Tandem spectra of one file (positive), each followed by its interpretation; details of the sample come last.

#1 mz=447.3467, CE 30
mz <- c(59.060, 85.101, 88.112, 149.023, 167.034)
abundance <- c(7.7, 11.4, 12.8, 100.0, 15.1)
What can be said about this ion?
The ion is C28H47O4+. Confidence 1.00. RT 8.4 min.
Fragment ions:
85.101 C6H13+
149.023 C8H5O3+
167.034 C8H7O4+

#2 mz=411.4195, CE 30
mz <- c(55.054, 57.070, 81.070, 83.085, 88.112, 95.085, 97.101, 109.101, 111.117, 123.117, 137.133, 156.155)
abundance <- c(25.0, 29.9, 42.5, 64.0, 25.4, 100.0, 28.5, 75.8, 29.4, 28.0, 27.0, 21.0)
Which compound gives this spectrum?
C27H55O2+; most likely C27H54O2 as [M+H]+. No structure assigned. Confidence 0.92. RT 8.4 min.
Fragment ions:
55.054 C4H7+
57.070 C4H9+
81.070 C6H9+
83.085 C6H11+
95.085 C7H11+
97.101 C7H13+
109.101 C8H13+
111.117 C8H15+
123.117 C9H15+
137.133 C10H17+

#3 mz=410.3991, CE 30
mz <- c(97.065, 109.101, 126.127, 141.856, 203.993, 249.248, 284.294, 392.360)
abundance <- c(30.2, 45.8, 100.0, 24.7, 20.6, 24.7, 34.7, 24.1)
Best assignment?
The ion is C26H52NO2+. Confidence 0.99. RT 8.5 min.
Fragment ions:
97.065 C6H9O+
109.101 C8H13+
126.127 C8H16N+
284.294 C18H38NO+

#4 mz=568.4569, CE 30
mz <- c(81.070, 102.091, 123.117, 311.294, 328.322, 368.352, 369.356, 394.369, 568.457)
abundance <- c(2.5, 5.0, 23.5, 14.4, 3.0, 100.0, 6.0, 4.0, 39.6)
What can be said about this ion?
Ion formula probably C33H62NO6+. Confidence 0.85. RT 8.5 min.
Fragment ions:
102.091 C5H12NO+
123.117 C9H15+
311.294 C20H39O2+
368.352 C23H46NO2+
568.457 precursor

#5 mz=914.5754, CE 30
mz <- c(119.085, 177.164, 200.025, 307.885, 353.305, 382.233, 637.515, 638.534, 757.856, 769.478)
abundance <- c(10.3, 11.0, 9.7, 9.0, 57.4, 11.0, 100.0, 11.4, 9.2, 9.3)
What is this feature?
PI 39:6, C48H81O13P, [M+NH4]+; phosphatidylinositol by its class-specific fragments. RT 8.6 min.
Fragment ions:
119.085 C9H11+
177.164 C13H21+
353.305 C22H41O3+
637.515 C35H74O7P+
638.534 C38H72NO6+
769.478 C45H70O8P+

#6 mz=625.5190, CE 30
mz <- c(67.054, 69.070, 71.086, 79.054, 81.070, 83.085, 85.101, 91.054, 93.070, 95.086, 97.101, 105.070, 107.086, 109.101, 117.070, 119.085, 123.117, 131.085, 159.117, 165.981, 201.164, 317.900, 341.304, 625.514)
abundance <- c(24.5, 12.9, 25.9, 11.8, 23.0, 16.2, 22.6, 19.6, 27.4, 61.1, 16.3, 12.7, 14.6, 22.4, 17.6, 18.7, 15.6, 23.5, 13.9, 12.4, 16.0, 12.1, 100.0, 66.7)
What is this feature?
Not annotated. RT 9.2 min.

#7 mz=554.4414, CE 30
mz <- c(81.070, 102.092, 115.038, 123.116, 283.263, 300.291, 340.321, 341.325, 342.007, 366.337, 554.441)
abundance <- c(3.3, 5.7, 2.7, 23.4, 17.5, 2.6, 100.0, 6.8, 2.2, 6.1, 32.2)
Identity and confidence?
The ion is C32H60NO6+. Class: Fatty Acyls. Confidence 0.96. RT 9.3 min.
Fragment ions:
102.092 C5H12NO+
123.116 C9H15+
283.263 C18H35O2+
340.321 C21H42NO2+
366.337 C23H44NO2+
554.441 precursor

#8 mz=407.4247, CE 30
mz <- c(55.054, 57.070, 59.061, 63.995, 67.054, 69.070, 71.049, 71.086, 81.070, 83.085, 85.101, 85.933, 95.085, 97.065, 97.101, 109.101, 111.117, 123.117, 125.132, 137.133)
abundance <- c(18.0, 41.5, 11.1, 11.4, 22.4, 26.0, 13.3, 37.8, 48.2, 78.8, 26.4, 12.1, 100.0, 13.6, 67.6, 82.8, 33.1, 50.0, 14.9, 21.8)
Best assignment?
The ion is C28H55O+. Confidence 0.97. RT 9.4 min.
Structure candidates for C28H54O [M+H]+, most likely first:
octacosa-19,22-dien-10-ol, CCCCCC=CCC=CCCCCCCCCC(O)CCCCCCCCC, p=9%
octacosa-19,22-dien-11-ol, CCCCCC=CCC=CCCCCCCCC(O)CCCCCCCCCC, p=5%
CCCCCCCCC=CCCCCCCCCCCCCCCCCC(C)=O (in silico), p=3%
none of these, p=83%
Fragment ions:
55.054 C4H7+
57.070 C4H9+
67.054 C5H7+
69.070 C5H9+
71.049 C4H7O+
71.086 C5H11+
81.070 C6H9+
83.085 C6H11+
85.101 C6H13+
95.085 C7H11+
97.065 C6H9O+
97.101 C7H13+
109.101 C8H13+
111.117 C8H15+
123.117 C9H15+
125.132 C9H17+
137.133 C10H17+

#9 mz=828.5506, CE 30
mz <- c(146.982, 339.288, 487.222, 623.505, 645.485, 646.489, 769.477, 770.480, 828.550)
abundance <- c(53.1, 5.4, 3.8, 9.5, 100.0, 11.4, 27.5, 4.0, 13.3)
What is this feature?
The ion is C46H80NNaO8P+. Confidence 0.99. RT 9.6 min.
Fragment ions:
146.982 C2H5NaO4P+
339.288 C21H39O3+
769.477 C43H71NaO8P+
828.550 precursor

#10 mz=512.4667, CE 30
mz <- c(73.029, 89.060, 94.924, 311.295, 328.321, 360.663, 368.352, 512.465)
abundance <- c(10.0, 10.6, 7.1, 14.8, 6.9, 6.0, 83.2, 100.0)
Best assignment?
Ion formula probably C31H62NO4+. Confidence 0.77. RT 9.6 min.
Fragment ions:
73.029 C3H5O2+
311.295 C20H39O2+
328.321 C20H42NO2+
368.352 C23H46NO2+
512.465 precursor

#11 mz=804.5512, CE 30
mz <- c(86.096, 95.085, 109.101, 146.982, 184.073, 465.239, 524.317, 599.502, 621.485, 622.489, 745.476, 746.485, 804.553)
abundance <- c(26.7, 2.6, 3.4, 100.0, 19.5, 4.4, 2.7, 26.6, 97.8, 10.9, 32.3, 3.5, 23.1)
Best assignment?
C44H80NNaO8P+; most likely C44H80NO8P as [M+Na]+. No structure assigned. Class: Glycerophospholipids. Confidence 0.92. RT 9.6 min.
Fragment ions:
86.096 C5H12N+
146.982 C2H5NaO4P+
465.239 C25H38O6P+
599.502 C39H67O4+
745.476 C41H71NaO8P+
804.553 precursor

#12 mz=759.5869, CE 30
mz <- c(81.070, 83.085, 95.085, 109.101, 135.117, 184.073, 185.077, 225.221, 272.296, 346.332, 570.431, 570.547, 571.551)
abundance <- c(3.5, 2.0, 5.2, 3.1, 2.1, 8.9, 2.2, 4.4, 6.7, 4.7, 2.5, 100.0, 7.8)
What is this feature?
Unknown. RT 9.7 min.

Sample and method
Organism or sample type: Caenorhabditis elegans
Mass spectrometer: Thermo Orbitrap ID-X Tribrid
Study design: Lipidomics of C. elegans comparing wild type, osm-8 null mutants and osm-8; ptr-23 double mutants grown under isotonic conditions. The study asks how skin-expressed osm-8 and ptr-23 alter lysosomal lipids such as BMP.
Run details: genotype: osm-8(dr170) mutant; medium: NGM plates with OP50, 51 mM NaCl; time: day 1 adult; material: whole worms (day 1 adults); method: positive mode lipidomics, C18
Title: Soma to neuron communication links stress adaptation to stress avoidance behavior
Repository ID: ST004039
